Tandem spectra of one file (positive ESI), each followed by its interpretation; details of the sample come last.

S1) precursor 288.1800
271.1531;1000 "C14H23O5+ loss of NH3"
215.0823;796
170.1170;184 "C9H16NO2+"
159.0199;180
97.0644;150 "C6H9O+"
225.1486;149 "C13H21O3+ loss of CH5NO2"
190.1072;131 "C8H16NO4+ loss of C6H10O"
253.1431;129 "C14H21O4+ loss of H2O + NH3"
124.1115;106 "C8H14N+"
160.0967;84 "C7H14NO3+"
113.0595;83 "C6H9O2+"
197.0798;74
107.0855;69 "C8H11+"
225.1128;66 "C12H17O4+ loss of C2H9NO"
Call: The ion is C14H26NO5+. Estimated probability 0.98. It comes off at 173 s.

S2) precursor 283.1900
223.1685;1000 "C14H23O2+ loss of C2H4O2"
123.1165;458 "C9H15+"
283.1884;442 "precursor"
179.1789;372 "C13H23+"
109.1009;357 "C8H13+"
177.1632;275 "C13H21+"
167.1062;243 "C10H15O2+"
265.1790;239 "C16H25O3+ loss of H2O"
165.1632;236 "C12H21+"
137.1321;231 "C10H17+"
153.0906;205 "C9H13O2+"
121.1009;193 "C9H13+"
133.0855;192
181.1218;186 "C11H17O2+"
Call: Likely formula C16H26O4 ([M+H]+, ion C16H27O4+). Estimated probability 0.87. It comes off at 176 s.

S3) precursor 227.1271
167.1062;1000 "C10H15O2+ loss of C2H4O2"
227.1270;822 "precursor"
191.1059;454 "C12H15O2+ loss of 2 H2O"
209.1165;441 "C12H17O3+ loss of H2O"
181.1217;255 "C11H17O2+ loss of CH2O2"
113.0594;225 "C6H9O2+"
123.0800;219 "C8H11O+"
149.0954;191 "C10H13O+ loss of C2H6O3"
163.1113;168 "C11H15O+ loss of CH2O2 + H2O"
121.1008;144 "C9H13+"
209.1526;143
169.0851;128 "C9H13O3+ loss of C3H6O"
139.1114;121 "C9H15O+ loss of C3H4O3"
177.0904;89 "C11H13O2+ loss of CH6O2"
Call: Likely formula C12H18O4 ([M+H]+, ion C12H19O4+). Estimated probability 0.90. It comes off at 300 s.

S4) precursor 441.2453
441.2445;1000 "precursor"
309.1663;594 "C15H26NaO5+"
367.2078;451 "C18H32NaO6+ loss of C3H6O2"
381.2238;273 "C19H34NaO6+ loss of C2H4O2"
195.0986;243 "C9H16NaO3+"
251.1246;242 "C12H20NaO4+"
193.0828;107 "C9H14NaO3+"
253.1402;93 "C12H22NaO4+"
181.0829;89 "C8H14NaO3+"
102.0912;80
123.0413;62 "C5H8NaO2+"
353.1922;52 "C17H30NaO6+ loss of C4H8O2"
323.1812;49 "C16H28NaO5+"
137.0568;49 "C6H10NaO2+"
Call: Likely formula C21H38O8 ([M+Na]+, ion C21H38NaO8+). Estimated probability 0.95. It comes off at 333 s.

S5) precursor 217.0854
161.0593;1000 "C10H9O2+ loss of C3H4O"
217.0854;899 "precursor"
189.0905;657 "C12H13O2+ loss of CO"
189.0540;274 "C11H9O3+ loss of C2H4"
133.0644;65 "C9H9O+ loss of C4H4O2"
161.0956;64 "C11H13O+ loss of C2O2"
175.1112;54
Call: The ion is C13H13O3+. Estimated probability 1.00. It comes off at 343 s.

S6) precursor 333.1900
333.1909;1000 "precursor"
315.1809;523 "C17H23N4O2+ loss of H2O"
249.1340;105 "C12H17N4O2+ loss of C5H8O"
259.1181;91 "C13H15N4O2+ loss of C4H10O"
277.1288;52 "C13H17N4O3+ loss of C4H8"
Call: Likely formula C17H24N4O3 ([M+H]+, ion C17H25N4O3+). Estimated probability 0.99. It comes off at 403 s.
Chance of each structure for C17H24N4O3 [M+H]+: 0.13 CN(C)c1cc2c(cc1NC(=O)C(C)(C)C)n(C)c(=O)c(=O)n2C; 0.07 CC(C)c1cnc2c(c1NC(=O)C(C)(C)C)c(=O)n(C)c(=O)n2C; 0.05 CCCc1cnc2c(c1NC(=O)C(C)(C)C)c(=O)n(C)c(=O)n2C; 0.75 none of these

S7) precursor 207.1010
189.0905;1000 "C12H13O2+ loss of H2O"
207.1011;553 "precursor"
149.0957;89
161.0956;89 "C11H13O+ loss of CH2O2"
151.0750;58 "C9H11O2+ loss of C3H4O"
133.0644;55 "C9H9O+ loss of C3H6O2"
133.1009;37
161.0594;36
161.1319;34
165.0906;31 "C10H13O2+ loss of C2H2O"
Call: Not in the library, but it fragments like 1-acetyl-2,4-dimethoxybenzene (COc1ccc(C(C)=O)c(OC)c1) offset by +26.0157 = +C2H2. That gives C12H14O3 ([M+H]+). Treat the relationship as a lead only. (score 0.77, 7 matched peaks). It comes off at 428 s.

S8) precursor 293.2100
293.2085;1000 "precursor"
123.0801;144 "C8H11O+"
275.1996;125 "C18H27O2+ loss of H2O"
149.0592;102 "C9H9O2+"
275.1627;78
109.1009;50 "C8H13+"
137.0955;47 "C9H13O+"
165.1271;41 "C11H17O+"
123.1163;40 "C9H15+"
257.1889;37 "C18H25O+ loss of 2 H2O"
121.1009;36 "C9H13+"
251.1997;32 "C16H27O2+ loss of C2H2O"
235.1305;30
125.0958;30 "C8H13O+"
Call: The ion is C18H29O3+. Estimated probability 0.99. It comes off at 445 s.

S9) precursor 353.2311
353.2294;1000 "precursor"
149.0591;265 "C9H9O2+"
109.1009;264 "C8H13+"
123.1166;235 "C9H15+"
123.0805;157 "C8H11O+"
140.1430;156
121.1009;149 "C9H13+"
137.0955;135 "C9H13O+"
231.1004;126
149.1320;109 "C11H17+"
95.0854;105 "C7H11+"
125.0955;104 "C8H13O+"
151.1478;100 "C11H19+"
241.1396;99
Call: The ion is C20H33O5+. Estimated probability 0.97. It comes off at 542 s.

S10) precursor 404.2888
404.2894;1000 "precursor"
112.1118;997 "C7H14N+"
251.1609;114 "C13H21N3O2+•"
320.2322;99 "C18H30N3O2+ loss of C5H8O"
386.2777;57 "C23H36N3O2+ loss of H2O"
320.1602;50
292.2013;32
Call: The ion is C23H38N3O3+. Estimated probability 0.97. It comes off at 571 s.

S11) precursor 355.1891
149.0593;1000 "C9H9O2+"
177.0906;424 "C11H13O2+"
233.1166;385 "C14H17O3+"
205.1216;378 "C13H17O2+"
189.1267;274 "C13H17O+"
103.0752;258 "C5H11O2+"
337.1777;179 "C22H25O3+ loss of H2O"
161.0955;177 "C11H13O+"
255.1374;175 "C17H19O2+"
218.1296;146 "C14H18O2+•"
149.0958;134 "C10H13O+"
191.1061;120 "C12H15O2+"
283.1320;120 "C18H19O3+ loss of C4H8O"
135.0801;117 "C9H11O+"
Call: The ion is C22H27O4+. Estimated probability 1.00. It comes off at 751 s.

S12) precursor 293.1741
293.1720;1000 "precursor"
149.0592;524 "C9H9O2+"
109.1009;217 "C8H13+"
209.1281;48
233.1526;46 "C15H21O2+ loss of C2H4O2"
265.1785;45 "C16H25O3+ loss of CO"
121.0282;41 "C7H5O2+"
123.1164;40 "C9H15+"
121.1008;34 "C9H13+"
275.1998;31
95.0852;27 "C7H11+"
107.0851;25 "C8H11+"
237.1109;25 "C13H17O4+ loss of C4H8"
249.1854;22 "C16H25O2+ loss of CO2"
Call: The ion is C17H25O4+. Estimated probability 1.00. It comes off at 777 s.

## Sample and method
Source: Homo sapiens
Mass spectrometer: LTQ Orbitrap Velos
Method: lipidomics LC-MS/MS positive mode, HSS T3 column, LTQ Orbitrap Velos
Time: 0 h
Treatment: mock infection
Material: primary human airway epithelial cells
Title: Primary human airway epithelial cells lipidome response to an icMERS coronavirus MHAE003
